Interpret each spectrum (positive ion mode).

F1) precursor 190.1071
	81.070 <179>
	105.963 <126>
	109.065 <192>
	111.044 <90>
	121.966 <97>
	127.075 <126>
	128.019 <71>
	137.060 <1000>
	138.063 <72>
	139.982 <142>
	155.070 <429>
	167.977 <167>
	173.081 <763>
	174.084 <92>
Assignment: Ion C8H16NO4+, likely [M+NH4]+ of C8H12O4; structure open. Confidence 0.95. RT = 84 s.
Assigned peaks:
- 81.070 = C6H9+ (loss of C2H7NO4)
- 109.065 = C7H9O+ (loss of CH7NO3)
- 111.044 = C6H7O2+ (loss of C2H9NO2)
- 127.075 = C7H11O2+ (loss of CH5NO2)
- 137.060 = C8H9O2+ (loss of 2 H2O + NH3)
- 155.070 = C8H11O3+ (loss of H2O + NH3)
- 173.081 = C8H13O4+ (loss of NH3)

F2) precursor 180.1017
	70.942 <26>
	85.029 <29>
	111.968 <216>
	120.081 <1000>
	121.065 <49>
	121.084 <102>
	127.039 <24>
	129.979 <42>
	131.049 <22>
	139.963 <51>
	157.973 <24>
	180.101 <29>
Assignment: Best structure, with high confidence: Methyl l-phenylalaninate, COC(=O)C(N)Cc1ccccc1 (C10H13NO2, [M+H]+). Class: Carboxylic acids and derivatives. Confidence 0.99. RT = 85 s.
Possible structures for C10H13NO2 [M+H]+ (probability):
- Methyl l-phenylalaninate, COC(=O)C(N)Cc1ccccc1 (99%)
- something else (1%)
Assigned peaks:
- 120.081 = C8H10N+ phenylalanine immonium
- 121.065 = C8H9O+ (loss of C2H5NO)
- 180.101 = precursor

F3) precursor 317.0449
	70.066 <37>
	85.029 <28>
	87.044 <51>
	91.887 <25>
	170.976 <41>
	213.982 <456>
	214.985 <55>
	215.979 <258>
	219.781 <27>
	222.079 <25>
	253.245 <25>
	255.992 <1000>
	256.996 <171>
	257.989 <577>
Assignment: No annotation. RT = 97 s

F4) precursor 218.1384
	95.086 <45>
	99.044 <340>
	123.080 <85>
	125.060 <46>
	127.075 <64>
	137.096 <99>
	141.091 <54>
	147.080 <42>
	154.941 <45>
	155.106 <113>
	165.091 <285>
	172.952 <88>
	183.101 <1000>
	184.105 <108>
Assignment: Ion C10H20NO4+, likely [M+NH4]+ of C10H16O4; structure open. Confidence 0.98. RT = 105 s.
Possible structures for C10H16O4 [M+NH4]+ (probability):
- 6,9-dioxo-decanoic acid, CC(=O)CCC(=O)CCCCC(=O)O (18%)
- something else (82%)
Assigned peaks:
- 95.086 = C7H11+ (loss of C3H9NO4)
- 99.044 = C5H7O2+ (loss of C5H13NO2)
- 123.080 = C8H11O+ (loss of C2H9NO3)
- 125.060 = C7H9O2+ (loss of C3H11NO2)
- 127.075 = C7H11O2+ (loss of C3H9NO2)
- 137.096 = C9H13O+ (loss of CH7NO3)
- 141.091 = C8H13O2+ (loss of C2H7NO2)
- 147.080 = C10H11O+ (loss of H9NO3)
- 155.106 = C9H15O2+ (loss of CH5NO2)
- 165.091 = C10H13O2+ (loss of 2 H2O + NH3)
- 183.101 = C10H15O3+ (loss of H2O + NH3)

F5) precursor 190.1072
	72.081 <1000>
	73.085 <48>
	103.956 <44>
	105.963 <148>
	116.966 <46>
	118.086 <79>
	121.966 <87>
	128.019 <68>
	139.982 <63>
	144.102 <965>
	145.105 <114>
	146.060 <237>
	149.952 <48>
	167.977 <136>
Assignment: Ion formula C8H16NO4+; adduct and structure open. Class: Carboxylic acids and derivatives. Confidence 1.00. RT = 109 s.
Assigned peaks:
- 72.081 = C4H10N+ (loss of C4H6O4)
- 118.086 = C5H12NO2+ (loss of C3H4O2)
- 144.102 = C7H14NO2+ (loss of CH2O2)

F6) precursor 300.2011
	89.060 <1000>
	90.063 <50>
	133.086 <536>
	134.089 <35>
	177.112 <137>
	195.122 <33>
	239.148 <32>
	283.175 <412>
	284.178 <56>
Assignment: Best structure, with high confidence: Hexaethylene glycol, OCCOCCOCCOCCOCCOCCO (C12H26O7, [M+NH4]+). Class: Organooxygen compounds. Confidence 0.94. RT = 113 s.
Possible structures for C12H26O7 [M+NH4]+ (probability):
- Hexaethylene glycol, OCCOCCOCCOCCOCCOCCO (94%)
- something else (6%)
Assigned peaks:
- 89.060 = C4H9O2+ (piece *CCOCCO)
- 133.086 = C6H13O3+ (piece *CCOCCOCCO)
- 283.175 = C12H27O7+ (loss of NH3)

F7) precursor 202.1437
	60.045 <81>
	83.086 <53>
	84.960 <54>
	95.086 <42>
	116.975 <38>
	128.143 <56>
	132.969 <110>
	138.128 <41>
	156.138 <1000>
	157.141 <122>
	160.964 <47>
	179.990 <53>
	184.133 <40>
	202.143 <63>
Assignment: Ion formula C10H20NO3+; adduct and structure open. Confidence 0.99. RT = 118 s.
Assigned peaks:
- 60.045 = C2H6NO+ (loss of C8H14O2)
- 83.086 = C6H11+ (loss of C4H9NO3)
- 95.086 = C7H11+ (loss of C3H9NO3)
- 128.143 = C8H18N+ (loss of C2H2O3)
- 138.128 = C9H16N+ (loss of CH2O2 + H2O)
- 156.138 = C9H18NO+ (loss of CH2O2)
- 202.143 = precursor

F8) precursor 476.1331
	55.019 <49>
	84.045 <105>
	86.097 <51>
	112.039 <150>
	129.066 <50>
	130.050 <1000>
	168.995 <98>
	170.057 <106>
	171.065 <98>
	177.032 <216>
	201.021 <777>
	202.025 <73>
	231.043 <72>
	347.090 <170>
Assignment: Ion C18H26N3O10S+, likely [M+H]+ of C18H25N3O10S; structure open. Class: Carboxylic acids and derivatives. Confidence 0.98. RT = 119 s.
Assigned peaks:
- 55.019 = C3H3O+
- 84.045 = C4H6NO+
- 86.097 = C5H12N+
- 112.039 = C5H6NO2+
- 129.066 = C5H9N2O2+
- 130.050 = C5H8NO3+
- 168.995 = C7H5O3S+
- 171.065 = C8H11O4+
- 177.032 = C5H9N2O3S+
- 201.021 = C8H9O4S+
- 231.043 = C8H11N2O4S+
- 347.090 = C13H19N2O7S+ (loss of C5H7NO3)

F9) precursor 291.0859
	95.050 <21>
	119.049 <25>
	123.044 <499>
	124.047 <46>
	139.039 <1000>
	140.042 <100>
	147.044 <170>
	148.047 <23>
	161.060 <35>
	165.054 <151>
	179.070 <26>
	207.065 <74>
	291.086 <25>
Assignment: Neutral formula C15H14O6 ([M+H]+); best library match epicatechin, SMILES Oc1cc(O)c2c(c1)OC(c1ccc(O)c(O)c1)C(O)C2. Could also be 3`,4,4`,5,7-Pentahydroxyflavan (Oc1cc(O)c2c(c1)OC(c1ccc(O)c(O)c1)CC2O). Belongs to Phenylpropanoids and polyketides / Flavonoids. RT = 122 s.
Assigned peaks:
- 95.050 = C6H7O+ (loss of C9H8O5)
- 119.049 = C8H7O+ (loss of C7H8O5)
- 123.044 = C7H7O2+ (loss of C8H8O4)
- 139.039 = C7H7O3+ (loss of C8H8O3)
- 147.044 = C9H7O2+ (loss of C6H8O4)
- 161.060 = C10H9O2+ (loss of C5H6O4)
- 165.054 = C9H9O3+ (loss of C6H6O3)
- 179.070 = C10H11O3+ (loss of C5H4O3)
- 207.065 = C11H11O4+ (loss of C4H4O2)
- 291.086 = precursor

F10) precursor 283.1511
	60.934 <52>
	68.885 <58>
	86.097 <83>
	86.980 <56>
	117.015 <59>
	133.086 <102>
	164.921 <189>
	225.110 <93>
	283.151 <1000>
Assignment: Unknown. RT = 126 s

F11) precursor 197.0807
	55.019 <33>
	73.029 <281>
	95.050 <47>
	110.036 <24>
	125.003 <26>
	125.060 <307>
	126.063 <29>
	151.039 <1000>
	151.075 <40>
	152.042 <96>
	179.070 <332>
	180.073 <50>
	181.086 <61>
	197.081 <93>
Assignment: Ion C10H13O4+, likely [M+H]+ of C10H12O4; structure open. Class: Organooxygen compounds. Confidence 1.00. RT = 131 s.
Possible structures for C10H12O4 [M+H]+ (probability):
- beta-Hydroxypropiovanillone, COc1cc(C(=O)CCO)ccc1O (12%)
- something else (88%)
Assigned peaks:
- 73.029 = C3H5O2+ (loss of C7H8O2)
- 95.050 = C6H7O+ (loss of C4H6O3)
- 125.060 = C7H9O2+ (loss of C3H4O2)
- 151.039 = C8H7O3+ (loss of C2H6O)
- 179.070 = C10H11O3+ (loss of H2O)
- 197.081 = precursor

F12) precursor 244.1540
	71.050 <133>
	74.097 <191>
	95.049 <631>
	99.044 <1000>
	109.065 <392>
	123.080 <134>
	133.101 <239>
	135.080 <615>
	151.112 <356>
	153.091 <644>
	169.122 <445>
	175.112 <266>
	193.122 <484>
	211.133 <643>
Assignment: Ion formula C12H22NO4+; adduct and structure open. Confidence 0.99. RT = 132 s.
Assigned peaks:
- 71.050 = C4H7O+ (loss of C8H15NO3)
- 74.097 = C4H12N+ (loss of C8H10O4)
- 95.049 = C6H7O+ (loss of C6H15NO3)
- 99.044 = C5H7O2+ (loss of C7H15NO2)
- 109.065 = C7H9O+ (loss of C5H13NO3)
- 123.080 = C8H11O+ (loss of C4H11NO3)
- 133.101 = C10H13+ (loss of C2H9NO4)
- 135.080 = C9H11O+ (loss of C3H11NO3)
- 151.112 = C10H15O+ (loss of C2H7NO3)
- 153.091 = C9H13O2+ (loss of C3H9NO2)
- 169.122 = C10H17O2+ (loss of C2H5NO2)

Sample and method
Organism: Homo sapiens
Acquired on: Q Exactive
Study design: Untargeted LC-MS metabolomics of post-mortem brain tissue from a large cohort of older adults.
Material: brain tissue
Dataset: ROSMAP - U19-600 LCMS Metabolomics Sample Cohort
Keywords: brain
